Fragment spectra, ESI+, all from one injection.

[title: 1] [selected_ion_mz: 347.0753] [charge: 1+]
#1 (131.9734 1)
#2 (297.0381 1) "C16H9O6+ (CH6O2 lost)"
#3 (314.0413 5) "C16H10O7+•"
#4 (317.0281 2) "C15H9O8+ (C2H6 lost)"
#5 (329.1739 1)
#6 (331.0439 5) "C16H11O8+ (CH4 lost)"
#7 (332.0516 15) "C16H12O8+•"
#8 (347.0750 100) "C17H15O8+ (precursor)"
Result: Ion formula C17H15O8+; adduct and structure open. Class: Flavonoids. (p = 1.00). RT 5.9 min.

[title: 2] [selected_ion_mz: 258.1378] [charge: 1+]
#1 (114.0658 5) "C4H8N3O+ (C6H12N2S lost)"
#2 (138.0773 4) "C5H8N5+ (C5H12OS lost)"
#3 (156.0875 36) "C5H10N5O+ (C5H10S lost)"
#4 (184.0647 58) "C6H10N5S+ (C4H10O lost)"
#5 (202.0752 100) "C6H12N5OS+ from *Nc1nc(NCC)nc(S(C)=O)n1"
#6 (212.1497 5) "C9H18N5O+ (CH2S lost)"
#7 (214.0420 5)
#8 (240.1271 43) "C10H18N5S+ (H2O lost)"
#9 (243.1153 5)
#10 (258.1371 88) "C10H20N5OS+ (precursor)"
Result: [M+H]+ of Terbutrynesulfoxide (C10H19N5OS); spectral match. CCNc1nc(NC(C)(C)C)nc(S(C)=O)n1. RT 6.1 min.

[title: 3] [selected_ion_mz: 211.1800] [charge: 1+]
#1 (71.0852 6) "C5H11+ (C7H12N2O lost)"
#2 (96.0804 5) "C6H10N+ (C6H13NO lost)"
#3 (99.0800 10) "C6H11O+ (C6H12N2 lost)"
#4 (113.1069 100) "C6H13N2+ (C6H10O lost)"
#5 (151.1117 2)
#6 (193.1222 3)
#7 (211.1801 100) "C12H23N2O+ (precursor)"
Result: Ion formula C12H23N2O+; adduct and structure open. (p = 1.00). RT 6.1 min.

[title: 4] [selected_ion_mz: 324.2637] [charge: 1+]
#1 (96.0805 2)
#2 (113.1069 17) "C6H13N2+"
#3 (114.0909 97) "C6H12NO+"
#4 (193.1686 2)
#5 (208.1802 16) "C12H22N3+ (C6H12O2 lost)"
#6 (209.1642 62) "C12H21N2O+ (C6H13NO lost)"
#7 (211.1806 2)
#8 (226.1907 100) "C12H24N3O+ (C6H10O lost)"
#9 (306.2534 4)
#10 (324.2631 39) "C18H34N3O2+ (precursor)"
Result: C18H34N3O2+; most likely C18H33N3O2 as [M+H]+. No structure assigned. (p = 0.76). RT 6.2 min.
Ranked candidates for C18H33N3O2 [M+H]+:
CCCCCC(=O)NCCCCCC(=O)NCCCCCC#N (in silico) (0.10)
none of these (0.90)

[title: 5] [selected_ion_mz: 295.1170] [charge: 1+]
#1 (69.0331 5) "C4H5O+"
#2 (193.0491 37) "C10H9O4+ (C5H10O2 lost)"
#3 (203.0698 7) "C12H11O3+ (C3H8O3 lost)"
#4 (211.0596 7) "C10H11O5+ (C5H8O lost)"
#5 (221.0805 10) "C12H13O4+ (C3H6O2 lost)"
#6 (237.0752 12) "C12H13O5+ (C3H6O lost)"
#7 (245.0804 6) "C14H13O4+ (CH6O2 lost)"
#8 (263.0908 49) "C14H15O5+ (CH4O lost)"
#9 (277.1064 7) "C15H17O5+ (H2O lost)"
#10 (295.1172 100) "C15H19O6+ (precursor)"
Result: C15H19O6+; most likely C15H18O6 as [M+H]+. No structure assigned. (p = 0.86). RT 6.8 min.
Ranked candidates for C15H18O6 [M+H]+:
Erinaceolactone G, COC(=O)CC(C)Cc1c(OC)cc2c(c1O)COC2=O (0.18)
COc1cc(O)c2c(c1)C1OC(C)(OC)CC1(O)CC2=O (0.03)
none of these (0.79)

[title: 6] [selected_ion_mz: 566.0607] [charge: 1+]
#1 (502.0443 5) "C18H16NO16+ (CH2O2 + H2O lost)"
#2 (520.0549 100) "C18H18NO17+ (CH2O2 lost)"
#3 (548.0494 26) "C19H18NO18+ (H2O lost)"
#4 (566.0599 37) "C19H20NO19+ (precursor)"
Result: Precursor ion composition C19H20NO19+; no structure assigned. RT 7.9 min.

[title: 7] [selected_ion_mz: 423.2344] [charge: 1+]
#1 (109.1006 1) "C8H13+"
#2 (189.0284 2)
#3 (195.0987 14) "C9H16NaO3+"
#4 (229.1428 5) "C12H21O4+ (C9H15NaO3 lost)"
#5 (251.1247 16) "C12H20NaO4+ (C9H16O3 lost)"
#6 (257.1276 2)
#7 (307.1508 1) "C15H24NaO5+ (C6H12O2 lost)"
#8 (307.1865 2) "C16H28NaO4+ (C5H8O3 lost)"
#9 (363.2129 1) "C19H32NaO5+ (C2H4O2 lost)"
#10 (423.2347 100) "C21H36NaO7+ (precursor)"
Result: C21H36NaO7+; most likely C21H36O7 as [M+Na]+. No structure assigned. (p = 0.94). RT 8.2 min.

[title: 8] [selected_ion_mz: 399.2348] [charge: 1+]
#1 (97.1008 4) "C7H13+"
#2 (109.1009 13) "C8H13+"
#3 (125.0958 11) "C8H13O+"
#4 (173.1172 5) "C9H17O3+"
#5 (189.1120 10) "C9H17O4+"
#6 (343.1365 5)
#7 (399.2370 100) "C21H35O7+ (precursor)"
Result: Ion formula C21H35O7+; adduct and structure open. (p = 0.94). RT 8.3 min.

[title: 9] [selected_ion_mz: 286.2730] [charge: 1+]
#1 (74.0596 2)
#2 (142.1222 100) "C8H16NO+ (C9H20O lost)"
#3 (143.1255 4)
#4 (174.1483 18) "C9H20NO2+ (C8H16 lost)"
#5 (186.1847 4)
#6 (286.2736 40) "C17H36NO2+ (precursor)"
Result: Ion formula C17H36NO2+; adduct and structure open. (p = 0.99). RT 8.6 min.

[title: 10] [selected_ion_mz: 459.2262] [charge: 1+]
#1 (105.0330 15) "C7H5O+"
#2 (117.0694 8) "C9H9+"
#3 (122.0595 3) "C7H8NO+"
#4 (134.0960 10) "C9H12N+"
#5 (176.1064 29) "C11H14NO+"
#6 (204.1009 4) "C12H14NO2+"
#7 (238.1219 100) "C16H16NO+"
#8 (239.1070 3)
#9 (256.1325 26) "C16H18NO2+"
#10 (441.3384 4)
Result: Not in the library, but it fragments like Hypothallin (CC(C)CC(NC(=O)c1ccccc1)C(=O)OCC(Cc1ccccc1)NC(=O)c1ccccc1) offset by -14.0157 = -CH2. That gives C28H30N2O4 ([M+H]+). The link is tentative. RT 8.9 min.

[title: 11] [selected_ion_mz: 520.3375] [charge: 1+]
#1 (86.0959 4)
#2 (104.1065 41) "C5H14NO+"
#3 (184.0728 100) "C5H15NO4P+"
#4 (258.1089 2)
#5 (337.2720 2)
#6 (502.3271 5) "C26H49NO6P+ (H2O lost)"
Result: [M+H]+ of LPC 18:2, C26H50NO7P (rule-based lipid annotation). RT 9.1 min.

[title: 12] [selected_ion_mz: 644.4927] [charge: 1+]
#1 (71.0851 3) "C5H11+"
#2 (85.1011 3) "C6H13+"
#3 (87.0436 6) "C4H7O2+"
#4 (89.0592 82) "C4H9O2+"
#5 (107.0698 6) "C4H11O3+"
#6 (131.0699 3) "C6H11O3+"
#7 (133.0855 100) "C6H13O3+"
#8 (151.0961 3) "C6H15O4+"
#9 (177.1117 25) "C8H17O4+"
#10 (221.1376 3) "C10H21O5+"
Result: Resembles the [M+NH4]+ spectrum of Polidocanol (CCCCCCCCCCCCOCCOCCOCCOCCOCCOCCOCCOCCOCCO, m/z 600.4681); the precursor differs by +C2H4O. Formula C32H66O11, [M+NH4]+. The link is tentative. RT 9.8 min.

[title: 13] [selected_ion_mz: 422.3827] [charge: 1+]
#1 (71.0852 15) "C5H11+"
#2 (85.1009 11) "C6H13+"
#3 (89.0592 100)
#4 (107.0695 17) "C4H11O3+"
#5 (121.1005 10) "C9H13+"
#6 (133.0854 81)
#7 (151.0953 14) "C6H15O4+"
#8 (177.1115 16)
#9 (195.1221 52) "C8H19O5+"
#10 (377.3241 11) "C21H45O5+ (C2H7N lost)"
Result: C23H52NO5+; most likely C23H48O5 as [M+NH4]+. No structure assigned. Class: Organooxygen compounds. (p = 0.94). RT 11.2 min.
Ranked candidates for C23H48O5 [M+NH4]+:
2-[2-[2-(2-pentadecoxyethoxy)ethoxy]ethoxy]ethanol, CCCCCCCCCCCCCCCOCCOCCOCCOCCO (0.52)
none of these (0.48)

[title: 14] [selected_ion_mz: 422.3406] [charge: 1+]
#1 (198.0908 8) "C13H12NO+"
#2 (310.2156 100) "C21H28NO+ (C8H16 lost)"
#3 (311.2189 15)
#4 (422.3405 58) "C29H44NO+ (precursor)"
Result: Ion formula C29H44NO+; adduct and structure open. (p = 0.95). RT 11.4 min.

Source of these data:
Source given for the study: environmental samples
MS platform: LTQ Orbitrap Elite
Latitude and longitude as deposited: 32.58 N, 117.13 W
Site: Imperial Beach
Material: aerosol
Method: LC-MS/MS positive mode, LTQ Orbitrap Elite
Setting: coastal air
Study: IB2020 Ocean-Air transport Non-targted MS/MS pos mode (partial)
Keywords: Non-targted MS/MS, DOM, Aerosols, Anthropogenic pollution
